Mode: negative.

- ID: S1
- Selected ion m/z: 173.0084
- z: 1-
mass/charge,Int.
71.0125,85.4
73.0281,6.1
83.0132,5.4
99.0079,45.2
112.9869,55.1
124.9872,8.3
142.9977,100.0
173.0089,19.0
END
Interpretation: C6H6O6, seen as [M-H]-. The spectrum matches Dehydroascorbic acid, O=C1OC(C(O)CO)C(=O)C1=O (MSI level 2). Regioisomers cannot be ruled out by MS2. Compound class: Lactones. It comes off at 416 s. Energy setting: 30.
Peak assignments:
- 173.0089 C6H5O6- (precursor)
- 142.9977 C5H3O5- (CH2O lost)
- 112.9869 C4HO4- (*C1OC(=O)C(=O)C1=O)
- 99.0079 C4H3O3- (C2H2O3 lost)
- 83.0132 C4H3O2- (C2H2O4 lost)
- 73.0281 C3H5O2- (C3O4 lost)
- 71.0125 C3H3O2-

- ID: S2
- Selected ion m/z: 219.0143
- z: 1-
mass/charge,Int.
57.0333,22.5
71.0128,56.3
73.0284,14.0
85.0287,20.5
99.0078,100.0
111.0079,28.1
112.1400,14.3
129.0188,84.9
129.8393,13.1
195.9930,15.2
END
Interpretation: Composition C7H7O8-; not identified further. Estimated probability 0.99. It comes off at 416 s. Energy setting: 30.
Peak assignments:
- 129.0188 C5H5O4- (C2H2O4 lost)
- 111.0079 C5H3O3-
- 99.0078 C4H3O3-
- 85.0287 C4H5O2-
- 73.0284 C3H5O2-
- 71.0128 C3H3O2-
- 57.0333 C3H5O-

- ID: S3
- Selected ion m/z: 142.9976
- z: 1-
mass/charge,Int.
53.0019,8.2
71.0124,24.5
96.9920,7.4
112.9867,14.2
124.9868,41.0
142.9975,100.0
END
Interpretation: Composition C5H3O5-; not identified further. Estimated probability 0.91. It comes off at 419 s. Energy setting: 30.
Peak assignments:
- 142.9975 C5H3O5- (precursor)
- 112.9867 C4HO4- (CH2O lost)
- 96.9920 C4HO3- (CH2O2 lost)
- 71.0124 C3H3O2- (C2O3 lost)
- 53.0019 C3HO- (C2H2O4 lost)

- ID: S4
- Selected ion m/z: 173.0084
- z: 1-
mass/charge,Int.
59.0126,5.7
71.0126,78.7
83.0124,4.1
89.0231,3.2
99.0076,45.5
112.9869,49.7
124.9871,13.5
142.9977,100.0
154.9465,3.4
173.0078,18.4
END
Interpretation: Putatively Dehydroascorbic acid (C6H6O6, [M-H]-): O=C1OC(C(O)CO)C(=O)C1=O. Compound class: Lactones. It comes off at 419 s. Energy setting: 30.
Peak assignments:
- 173.0078 C6H5O6- (precursor)
- 142.9977 C5H3O5- (CH2O lost)
- 112.9869 C4HO4- (*C1OC(=O)C(=O)C1=O)
- 99.0076 C4H3O3- (C2H2O3 lost)
- 83.0124 C4H3O2- (C2H2O4 lost)
- 71.0126 C3H3O2-
- 59.0126 C2H3O2- acetate or sugar cross-ring ion

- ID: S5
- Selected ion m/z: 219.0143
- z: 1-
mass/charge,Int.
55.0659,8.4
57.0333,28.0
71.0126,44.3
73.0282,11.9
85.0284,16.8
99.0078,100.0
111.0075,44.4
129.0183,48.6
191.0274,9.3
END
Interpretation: Composition C7H7O8-; not identified further. Estimated probability 0.99. It comes off at 420 s. Energy setting: 30.
Peak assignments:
- 129.0183 C5H5O4- (C2H2O4 lost)
- 111.0075 C5H3O3-
- 99.0078 C4H3O3-
- 85.0284 C4H5O2-
- 73.0282 C3H5O2-
- 71.0126 C3H3O2-
- 57.0333 C3H5O-

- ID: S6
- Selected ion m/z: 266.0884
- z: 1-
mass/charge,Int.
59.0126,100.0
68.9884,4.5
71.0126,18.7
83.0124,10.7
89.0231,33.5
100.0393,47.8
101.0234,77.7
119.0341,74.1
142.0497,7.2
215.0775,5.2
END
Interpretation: [M+HCOO]- of N-acetylglucosamine (C8H15NO6); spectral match. CC(O)=NC1C(O)OC(CO)C(O)C1O The spectrum does not separate it from N-Acetyl-D-Mannosamine (CC(O)=NC(C=O)C(O)C(O)C(O)CO). Class: Organic oxygen compounds / Organooxygen compounds. It comes off at 422 s. Energy setting: 30.
Peak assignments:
- 142.0497 C6H8NO3-
- 119.0341 C4H7O4-
- 101.0234 C4H5O3-
- 100.0393 C4H6NO2-
- 89.0231 C3H5O3-
- 83.0124 C4H3O2-
- 71.0126 C3H3O2-
- 59.0126 C2H3O2-

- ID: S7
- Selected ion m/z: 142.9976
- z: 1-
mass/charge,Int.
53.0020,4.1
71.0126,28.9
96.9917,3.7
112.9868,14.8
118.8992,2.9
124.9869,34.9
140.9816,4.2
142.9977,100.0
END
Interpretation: Composition C5H3O5-; not identified further. Estimated probability 1.00. It comes off at 423 s. Energy setting: 30.
Peak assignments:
- 142.9977 C5H3O5- (precursor)
- 112.9868 C4HO4- (CH2O lost)
- 96.9917 C4HO3- (CH2O2 lost)
- 71.0126 C3H3O2- (C2O3 lost)
- 53.0020 C3HO- (C2H2O4 lost)

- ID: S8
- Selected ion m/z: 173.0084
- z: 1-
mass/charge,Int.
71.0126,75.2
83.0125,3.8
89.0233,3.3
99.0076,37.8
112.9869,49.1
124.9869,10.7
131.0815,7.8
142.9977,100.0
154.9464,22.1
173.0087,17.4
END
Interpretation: [M-H]-, C6H6O6, O=C1OC(C(O)CO)C(=O)C1=O, Dehydroascorbic acid [level 2]. (Lactones). It comes off at 423 s. Energy setting: 30.
Peak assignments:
- 173.0087 C6H5O6- (precursor)
- 142.9977 C5H3O5- (CH2O lost)
- 112.9869 C4HO4- (*C1OC(=O)C(=O)C1=O)
- 99.0076 C4H3O3- (C2H2O3 lost)
- 83.0125 C4H3O2- (C2H2O4 lost)
- 71.0126 C3H3O2-

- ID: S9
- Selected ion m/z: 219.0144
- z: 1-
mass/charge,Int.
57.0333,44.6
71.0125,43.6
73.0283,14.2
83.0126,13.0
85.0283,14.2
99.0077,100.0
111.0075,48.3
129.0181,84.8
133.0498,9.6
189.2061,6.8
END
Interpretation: Composition C7H7O8-; not identified further. Estimated probability 0.99. It comes off at 423 s. Energy setting: 30.
Peak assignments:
- 129.0181 C5H5O4- (C2H2O4 lost)
- 111.0075 C5H3O3-
- 99.0077 C4H3O3-
- 85.0283 C4H5O2-
- 83.0126 C4H3O2-
- 73.0283 C3H5O2-
- 71.0125 C3H3O2-
- 57.0333 C3H5O-

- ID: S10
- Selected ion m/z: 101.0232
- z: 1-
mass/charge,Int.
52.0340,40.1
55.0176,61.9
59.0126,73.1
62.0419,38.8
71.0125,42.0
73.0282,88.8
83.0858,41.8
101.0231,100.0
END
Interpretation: Composition C4H5O3-; not identified further. Estimated probability 0.91. It comes off at 425 s. Energy setting: 30.
Peak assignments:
- 101.0231 C4H5O3- (precursor)
- 73.0282 C3H5O2- (CO lost)
- 71.0125 C3H3O2- (CH2O lost)
- 59.0126 C2H3O2- (C2H2O lost)
- 55.0176 C3H3O- (CH2O2 lost)

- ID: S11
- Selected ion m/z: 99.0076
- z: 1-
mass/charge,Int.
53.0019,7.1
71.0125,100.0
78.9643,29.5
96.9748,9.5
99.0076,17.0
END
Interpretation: Composition C4H3O3-; not identified further. Estimated probability 0.92. It comes off at 426 s. Energy setting: 30.
Peak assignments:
- 99.0076 C4H3O3- (precursor)
- 71.0125 C3H3O2- (CO lost)
- 53.0019 C3HO- (CH2O2 lost)

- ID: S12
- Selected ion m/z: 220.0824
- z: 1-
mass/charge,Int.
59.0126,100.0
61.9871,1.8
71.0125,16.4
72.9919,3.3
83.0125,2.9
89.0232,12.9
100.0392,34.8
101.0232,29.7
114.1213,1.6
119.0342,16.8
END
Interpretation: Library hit: N-acetylglucosamine; C8H15NO6; [M-H]-; CC(O)=NC1C(O)OC(CO)C(O)C1O. Could also be N-Acetyl-D-Mannosamine (CC(O)=NC(C=O)C(O)C(O)C(O)CO). Class: Organic oxygen compounds > Organooxygen compounds. It comes off at 426 s. Energy setting: 30.
Peak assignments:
- 119.0342 C4H7O4-
- 101.0232 C4H5O3-
- 100.0392 C4H6NO2-
- 89.0232 C3H5O3-
- 83.0125 C4H3O2-
- 72.9919 C2HO3-
- 71.0125 C3H3O2-
- 59.0126 C2H3O2-

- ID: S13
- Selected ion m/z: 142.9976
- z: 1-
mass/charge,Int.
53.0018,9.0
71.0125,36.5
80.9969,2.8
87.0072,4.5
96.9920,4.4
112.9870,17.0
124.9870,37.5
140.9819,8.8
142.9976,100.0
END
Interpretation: Composition C5H3O5-; not identified further. Estimated probability 1.00. It comes off at 427 s. Energy setting: 30.
Peak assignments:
- 142.9976 C5H3O5- (precursor)
- 112.9870 C4HO4- (CH2O lost)
- 96.9920 C4HO3- (CH2O2 lost)
- 87.0072 C3H3O3- (C2O2 lost)
- 80.9969 C4HO2- (CH2O3 lost)
- 71.0125 C3H3O2- (C2O3 lost)
- 53.0018 C3HO- (C2H2O4 lost)

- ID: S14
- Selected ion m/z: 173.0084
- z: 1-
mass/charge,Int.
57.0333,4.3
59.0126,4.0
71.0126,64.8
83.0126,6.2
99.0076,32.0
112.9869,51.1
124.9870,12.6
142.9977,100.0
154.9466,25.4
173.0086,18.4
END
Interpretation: Dehydroascorbic acid, C6H6O6, [M-H]-, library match (level 2). SMILES O=C1OC(C(O)CO)C(=O)C1=O A positional isomer or stereoisomer could give the same spectrum. Compound class: Organoheterocyclic compounds > Lactones. It comes off at 427 s. Energy setting: 30.
Peak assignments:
- 173.0086 C6H5O6- (precursor)
- 142.9977 C5H3O5- (CH2O lost)
- 112.9869 C4HO4- (*C1OC(=O)C(=O)C1=O)
- 99.0076 C4H3O3- (C2H2O3 lost)
- 83.0126 C4H3O2- (C2H2O4 lost)
- 71.0126 C3H3O2-
- 59.0126 C2H3O2- acetate or sugar cross-ring ion
- 57.0333 C3H5O-

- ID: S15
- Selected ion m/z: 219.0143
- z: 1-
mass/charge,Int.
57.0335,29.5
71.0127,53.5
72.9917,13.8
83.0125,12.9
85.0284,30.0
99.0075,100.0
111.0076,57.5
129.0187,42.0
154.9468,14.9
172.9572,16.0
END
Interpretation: Composition C7H7O8-; not identified further. Estimated probability 0.99. It comes off at 427 s. Energy setting: 30.
Peak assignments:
- 129.0187 C5H5O4- (C2H2O4 lost)
- 111.0076 C5H3O3-
- 99.0075 C4H3O3-
- 85.0284 C4H5O2-
- 83.0125 C4H3O2-
- 72.9917 C2HO3-
- 71.0127 C3H3O2-
- 57.0335 C3H5O-

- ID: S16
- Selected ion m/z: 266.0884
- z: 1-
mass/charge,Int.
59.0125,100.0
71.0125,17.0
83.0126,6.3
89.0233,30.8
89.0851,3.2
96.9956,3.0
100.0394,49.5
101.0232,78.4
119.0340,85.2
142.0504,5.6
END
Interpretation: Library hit: N-acetylglucosamine; C8H15NO6; [M+HCOO]-; CC(O)=NC1C(O)OC(CO)C(O)C1O. Alternative with the same formula: N-Acetyl-D-Mannosamine (CC(O)=NC(C=O)C(O)C(O)C(O)CO). Compound class: Organic oxygen compounds / Organooxygen compounds. It comes off at 428 s. Energy setting: 30.
Peak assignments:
- 142.0504 C6H8NO3-
- 119.0340 C4H7O4-
- 101.0232 C4H5O3-
- 100.0394 C4H6NO2-
- 89.0233 C3H5O3-
- 83.0126 C4H3O2-
- 71.0125 C3H3O2-
- 59.0125 C2H3O2-

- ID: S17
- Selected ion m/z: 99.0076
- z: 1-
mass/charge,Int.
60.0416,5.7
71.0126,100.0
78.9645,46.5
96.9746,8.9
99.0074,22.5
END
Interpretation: Composition C4H3O3-; not identified further. Estimated probability 0.92. It comes off at 429 s. Energy setting: 30.
Peak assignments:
- 99.0074 C4H3O3- (precursor)
- 71.0126 C3H3O2- (CO lost)

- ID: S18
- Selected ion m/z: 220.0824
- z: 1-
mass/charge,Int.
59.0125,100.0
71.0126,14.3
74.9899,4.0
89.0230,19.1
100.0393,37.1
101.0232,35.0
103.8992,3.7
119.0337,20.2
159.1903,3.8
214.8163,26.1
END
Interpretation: Level 2: N-acetylglucosamine | C8H15NO6 | [M-H]- | CC(O)=NC1C(O)OC(CO)C(O)C1O Could also be N-Acetyl-D-Mannosamine (CC(O)=NC(C=O)C(O)C(O)C(O)CO). Class: Organic oxygen compounds > Organooxygen compounds. It comes off at 430 s. Energy setting: 30.
Peak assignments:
- 119.0337 C4H7O4-
- 101.0232 C4H5O3-
- 100.0393 C4H6NO2-
- 89.0230 C3H5O3-
- 71.0126 C3H3O2-
- 59.0125 C2H3O2-

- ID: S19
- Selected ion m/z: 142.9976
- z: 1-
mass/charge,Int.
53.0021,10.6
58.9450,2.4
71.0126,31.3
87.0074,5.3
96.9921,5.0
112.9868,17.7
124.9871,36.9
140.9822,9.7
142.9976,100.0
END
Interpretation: Composition C5H3O5-; not identified further. Estimated probability 1.00. It comes off at 430 s. Energy setting: 30.
Peak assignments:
- 142.9976 C5H3O5- (precursor)
- 112.9868 C4HO4- (CH2O lost)
- 96.9921 C4HO3- (CH2O2 lost)
- 87.0074 C3H3O3- (C2O2 lost)
- 71.0126 C3H3O2- (C2O3 lost)
- 53.0021 C3HO- (C2H2O4 lost)

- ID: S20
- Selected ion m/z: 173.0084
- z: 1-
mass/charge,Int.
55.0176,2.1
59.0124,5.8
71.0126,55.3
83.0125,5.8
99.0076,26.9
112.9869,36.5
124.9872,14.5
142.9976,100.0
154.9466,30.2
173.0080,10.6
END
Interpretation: Dehydroascorbic acid, C6H6O6, [M-H]-, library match (level 2). SMILES O=C1OC(C(O)CO)C(=O)C1=O. Class: Lactones. It comes off at 431 s. Energy setting: 30.
Peak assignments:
- 173.0080 C6H5O6- (precursor)
- 142.9976 C5H3O5- (CH2O lost)
- 112.9869 C4HO4- (*C1OC(=O)C(=O)C1=O)
- 99.0076 C4H3O3- (C2H2O3 lost)
- 83.0125 C4H3O2- (C2H2O4 lost)
- 71.0126 C3H3O2-
- 59.0124 C2H3O2- acetate or sugar cross-ring ion
- 55.0176 C3H3O-

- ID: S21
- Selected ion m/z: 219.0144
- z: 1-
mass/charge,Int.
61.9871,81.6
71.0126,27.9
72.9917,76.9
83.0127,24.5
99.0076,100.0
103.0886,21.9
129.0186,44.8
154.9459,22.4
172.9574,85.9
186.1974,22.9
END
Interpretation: Composition C7H7O8-; not identified further. Estimated probability 0.97. It comes off at 431 s. Energy setting: 30.
Peak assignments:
- 129.0186 C5H5O4- (C2H2O4 lost)
- 99.0076 C4H3O3-
- 83.0127 C4H3O2-
- 72.9917 C2HO3-
- 71.0126 C3H3O2-

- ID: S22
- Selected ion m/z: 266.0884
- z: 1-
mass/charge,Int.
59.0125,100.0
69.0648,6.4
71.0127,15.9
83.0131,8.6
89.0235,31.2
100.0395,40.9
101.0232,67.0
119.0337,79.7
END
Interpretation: [M+HCOO]-, C8H15NO6, C(O)C1OC(O)C(N=C(C)O)C(O)C1O, N-acetylglucosamine [level 2] The spectrum does not separate it from N-Acetyl-D-Mannosamine (CC(O)=NC(C=O)C(O)C(O)C(O)CO). Compound class: Organooxygen compounds. It comes off at 432 s. Energy setting: 30.
Peak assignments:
- 119.0337 C4H7O4-
- 101.0232 C4H5O3-
- 100.0395 C4H6NO2-
- 89.0235 C3H5O3-
- 83.0131 C4H3O2-
- 71.0127 C3H3O2-
- 59.0125 C2H3O2-

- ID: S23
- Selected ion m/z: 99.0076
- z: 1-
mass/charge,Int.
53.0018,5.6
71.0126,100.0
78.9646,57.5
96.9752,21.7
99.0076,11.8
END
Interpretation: Composition C4H3O3-; not identified further. Estimated probability 0.92. It comes off at 433 s. Energy setting: 30.
Peak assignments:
- 99.0076 C4H3O3- (precursor)
- 71.0126 C3H3O2- (CO lost)
- 53.0018 C3HO- (CH2O2 lost)

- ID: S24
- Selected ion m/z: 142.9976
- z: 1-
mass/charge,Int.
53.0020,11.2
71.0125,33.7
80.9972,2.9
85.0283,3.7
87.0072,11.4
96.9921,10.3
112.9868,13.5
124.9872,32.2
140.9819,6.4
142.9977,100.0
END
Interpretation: Composition C5H3O5-; not identified further. Estimated probability 1.00. It comes off at 434 s. Energy setting: 30.
Peak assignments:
- 142.9977 C5H3O5- (precursor)
- 112.9868 C4HO4- (CH2O lost)
- 96.9921 C4HO3- (CH2O2 lost)
- 87.0072 C3H3O3- (C2O2 lost)
- 80.9972 C4HO2- (CH2O3 lost)
- 71.0125 C3H3O2- (C2O3 lost)
- 53.0020 C3HO- (C2H2O4 lost)

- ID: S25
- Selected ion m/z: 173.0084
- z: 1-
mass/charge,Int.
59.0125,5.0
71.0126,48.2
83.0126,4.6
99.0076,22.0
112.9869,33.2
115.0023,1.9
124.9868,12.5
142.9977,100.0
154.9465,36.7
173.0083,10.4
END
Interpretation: Neutral formula C6H6O6 ([M-H]-); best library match Dehydroascorbic acid, SMILES O=C1OC(C(O)CO)C(=O)C1=O. No standard was run, so an isomer is possible. (Lactones). It comes off at 434 s. Energy setting: 30.
Peak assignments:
- 173.0083 C6H5O6- (precursor)
- 142.9977 C5H3O5- (CH2O lost)
- 115.0023 C4H3O4- (C2H2O2 lost)
- 112.9869 C4HO4- (*C1OC(=O)C(=O)C1=O)
- 99.0076 C4H3O3- (C2H2O3 lost)
- 83.0126 C4H3O2- (C2H2O4 lost)
- 71.0126 C3H3O2-

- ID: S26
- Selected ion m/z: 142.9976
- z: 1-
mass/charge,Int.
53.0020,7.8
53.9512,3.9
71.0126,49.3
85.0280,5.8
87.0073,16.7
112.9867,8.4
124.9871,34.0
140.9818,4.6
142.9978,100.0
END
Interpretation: Composition C5H3O5-; not identified further. Estimated probability 0.99. It comes off at 437 s. Energy setting: 30.
Peak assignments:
- 142.9978 C5H3O5- (precursor)
- 112.9867 C4HO4- (CH2O lost)
- 87.0073 C3H3O3- (C2O2 lost)
- 71.0126 C3H3O2- (C2O3 lost)
- 53.0020 C3HO- (C2H2O4 lost)

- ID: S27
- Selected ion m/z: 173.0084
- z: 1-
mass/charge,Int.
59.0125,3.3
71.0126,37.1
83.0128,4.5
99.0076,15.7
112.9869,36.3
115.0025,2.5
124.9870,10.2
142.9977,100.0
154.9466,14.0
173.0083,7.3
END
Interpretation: [M-H]-, C6H6O6, O=C1OC(C(O)CO)C(=O)C1=O, Dehydroascorbic acid [level 2] No standard was run, so an isomer is possible. Compound class: Organoheterocyclic compounds > Lactones. It comes off at 438 s. Energy setting: 30.
Peak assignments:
- 173.0083 C6H5O6- (precursor)
- 142.9977 C5H3O5- (CH2O lost)
- 115.0025 C4H3O4- (C2H2O2 lost)
- 112.9869 C4HO4- (*C1OC(=O)C(=O)C1=O)
- 99.0076 C4H3O3- (C2H2O3 lost)
- 83.0128 C4H3O2- (C2H2O4 lost)
- 71.0126 C3H3O2-
- 59.0125 C2H3O2- acetate or sugar cross-ring ion

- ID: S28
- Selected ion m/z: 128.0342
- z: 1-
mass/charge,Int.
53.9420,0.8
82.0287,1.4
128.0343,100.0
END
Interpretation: Composition C5H6NO3-; not identified further. Possibly formed in the source. Estimated probability 1.00. It comes off at 439 s. Energy setting: 30.
Peak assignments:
- 128.0343 C5H6NO3- (precursor)
- 82.0287 C4H4NO- (CH2O2 lost)

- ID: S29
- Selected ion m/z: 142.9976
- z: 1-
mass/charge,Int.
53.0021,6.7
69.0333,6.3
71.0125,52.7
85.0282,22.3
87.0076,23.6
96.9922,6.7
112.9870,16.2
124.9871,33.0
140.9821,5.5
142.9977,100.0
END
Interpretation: Composition C5H3O5-; not identified further. Estimated probability 0.99. It comes off at 441 s. Energy setting: 30.
Peak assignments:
- 142.9977 C5H3O5- (precursor)
- 112.9870 C4HO4- (CH2O lost)
- 96.9922 C4HO3- (CH2O2 lost)
- 87.0076 C3H3O3- (C2O2 lost)
- 71.0125 C3H3O2- (C2O3 lost)
- 53.0021 C3HO- (C2H2O4 lost)

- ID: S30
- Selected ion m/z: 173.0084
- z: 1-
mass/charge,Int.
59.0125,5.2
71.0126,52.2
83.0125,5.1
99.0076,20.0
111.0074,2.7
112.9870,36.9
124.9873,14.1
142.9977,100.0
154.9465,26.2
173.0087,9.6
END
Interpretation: Putatively Dehydroascorbic acid (C6H6O6, [M-H]-): O=C1C(=O)OC(C(O)CO)C1=O Isomers are not excluded. (Lactones). It comes off at 441 s. Energy setting: 30.
Peak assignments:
- 173.0087 C6H5O6- (precursor)
- 142.9977 C5H3O5- (CH2O lost)
- 112.9870 C4HO4- (*C1OC(=O)C(=O)C1=O)
- 111.0074 C5H3O3- (CH2O3 lost)
- 99.0076 C4H3O3- (C2H2O3 lost)
- 83.0125 C4H3O2- (C2H2O4 lost)
- 71.0126 C3H3O2-
- 59.0125 C2H3O2- acetate or sugar cross-ring ion

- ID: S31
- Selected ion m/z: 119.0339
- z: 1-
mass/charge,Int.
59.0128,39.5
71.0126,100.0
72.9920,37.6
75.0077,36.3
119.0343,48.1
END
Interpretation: Composition C4H7O4-; not identified further. Likely class: Organooxygen compounds. Estimated probability 0.92. It comes off at 442 s. Energy setting: 30.
Peak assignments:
- 119.0343 C4H7O4- (precursor)
- 75.0077 C2H3O3- (C2H4O lost)
- 72.9920 C2HO3- (C2H6O lost)
- 71.0126 C3H3O2- (CH4O2 lost)
- 59.0128 C2H3O2- (C2H4O2 lost)

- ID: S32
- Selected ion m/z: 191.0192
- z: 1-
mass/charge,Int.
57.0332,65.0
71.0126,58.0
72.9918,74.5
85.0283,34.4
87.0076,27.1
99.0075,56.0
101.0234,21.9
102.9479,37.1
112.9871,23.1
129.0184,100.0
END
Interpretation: Composition C6H7O7-; not identified further. Estimated probability 1.00. It comes off at 442 s. Energy setting: 30.
Peak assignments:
- 129.0184 C5H5O4- (CH2O3 lost)
- 112.9871 C4HO4- (C2H6O3 lost)
- 101.0234 C4H5O3- (C2H2O4 lost)
- 99.0075 C4H3O3- (C2H4O4 lost)
- 87.0076 C3H3O3-
- 85.0283 C4H5O2-
- 72.9918 C2HO3-
- 71.0126 C3H3O2-
- 57.0332 C3H5O-

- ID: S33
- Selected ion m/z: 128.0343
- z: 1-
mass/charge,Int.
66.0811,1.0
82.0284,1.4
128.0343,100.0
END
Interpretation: Composition C5H6NO3-; not identified further. Estimated probability 1.00. It comes off at 443 s. Energy setting: 30.
Peak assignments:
- 128.0343 C5H6NO3- (precursor)
- 82.0284 C4H4NO- (CH2O2 lost)

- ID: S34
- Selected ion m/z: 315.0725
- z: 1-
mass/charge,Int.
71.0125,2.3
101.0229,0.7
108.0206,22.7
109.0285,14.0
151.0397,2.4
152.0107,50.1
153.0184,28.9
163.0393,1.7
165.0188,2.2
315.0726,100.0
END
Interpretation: [M-H]- of gentisic acid 5-O-beta-glucoside (C13H16O9); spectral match. O=C(O)c1cc(OC2OC(CO)C(O)C(O)C2O)ccc1O Stereochemistry is not determined. (Organic oxygen compounds > Organooxygen compounds). It comes off at 443 s. Energy setting: 30.
Peak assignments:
- 315.0726 C13H15O9- (precursor)
- 165.0188 C8H5O4-
- 163.0393 C9H7O3-
- 153.0184 C7H5O4-
- 152.0107 C7H4O4-•
- 151.0397 C8H7O3-
- 109.0285 C6H5O2-
- 108.0206 C6H4O2-•
- 101.0229 C4H5O3-
- 71.0125 C3H3O2-

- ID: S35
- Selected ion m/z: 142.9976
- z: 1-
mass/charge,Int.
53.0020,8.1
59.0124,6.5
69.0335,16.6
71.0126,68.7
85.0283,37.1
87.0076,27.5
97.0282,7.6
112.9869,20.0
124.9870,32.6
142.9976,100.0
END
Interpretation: Composition C5H3O5-; not identified further. Estimated probability 1.00. It comes off at 445 s. Energy setting: 30.
Peak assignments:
- 142.9976 C5H3O5- (precursor)
- 112.9869 C4HO4- (CH2O lost)
- 87.0076 C3H3O3- (C2O2 lost)
- 71.0126 C3H3O2- (C2O3 lost)
- 59.0124 C2H3O2- (C3O3 lost)
- 53.0020 C3HO- (C2H2O4 lost)

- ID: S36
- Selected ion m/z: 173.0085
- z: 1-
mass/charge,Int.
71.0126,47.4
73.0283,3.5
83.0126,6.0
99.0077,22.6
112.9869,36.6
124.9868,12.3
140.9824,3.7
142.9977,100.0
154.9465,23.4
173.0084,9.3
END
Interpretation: Neutral formula C6H6O6 ([M-H]-); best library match Dehydroascorbic acid, SMILES O=C1OC(C(O)CO)C(=O)C1=O. Belongs to Organoheterocyclic compounds / Lactones. It comes off at 445 s. Energy setting: 30.
Peak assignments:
- 173.0084 C6H5O6- (precursor)
- 142.9977 C5H3O5- (CH2O lost)
- 112.9869 C4HO4- (*C1OC(=O)C(=O)C1=O)
- 99.0077 C4H3O3- (C2H2O3 lost)
- 83.0126 C4H3O2- (C2H2O4 lost)
- 73.0283 C3H5O2- (C3O4 lost)
- 71.0126 C3H3O2-

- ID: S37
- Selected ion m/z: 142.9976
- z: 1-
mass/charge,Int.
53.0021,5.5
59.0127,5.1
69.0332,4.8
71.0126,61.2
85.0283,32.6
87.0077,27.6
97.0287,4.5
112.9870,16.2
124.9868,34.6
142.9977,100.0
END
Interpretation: Composition C5H3O5-; not identified further. Estimated probability 0.99. It comes off at 448 s. Energy setting: 30.
Peak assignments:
- 142.9977 C5H3O5- (precursor)
- 112.9870 C4HO4- (CH2O lost)
- 87.0077 C3H3O3- (C2O2 lost)
- 71.0126 C3H3O2- (C2O3 lost)
- 59.0127 C2H3O2- (C3O3 lost)
- 53.0021 C3HO- (C2H2O4 lost)

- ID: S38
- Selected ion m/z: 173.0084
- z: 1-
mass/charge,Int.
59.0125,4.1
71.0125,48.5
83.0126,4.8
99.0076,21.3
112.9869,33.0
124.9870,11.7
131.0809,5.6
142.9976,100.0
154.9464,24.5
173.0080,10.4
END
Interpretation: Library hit: Dehydroascorbic acid; C6H6O6; [M-H]-; O=C1OC(C(O)CO)C(=O)C1=O. No standard was run, so an isomer is possible. Class: Lactones. It comes off at 449 s. Energy setting: 30.
Peak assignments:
- 173.0080 C6H5O6- (precursor)
- 142.9976 C5H3O5- (CH2O lost)
- 112.9869 C4HO4- (*C1OC(=O)C(=O)C1=O)
- 99.0076 C4H3O3- (C2H2O3 lost)
- 83.0126 C4H3O2- (C2H2O4 lost)
- 71.0125 C3H3O2-
- 59.0125 C2H3O2- acetate or sugar cross-ring ion

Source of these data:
Sample origin: Arabidopsis thaliana
Instrument: Thermo Q Exactive HF hybrid Orbitrap
Run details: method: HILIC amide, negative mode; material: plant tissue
Data set: Arabidopsis Nit1 knockout metabolomics
Accession: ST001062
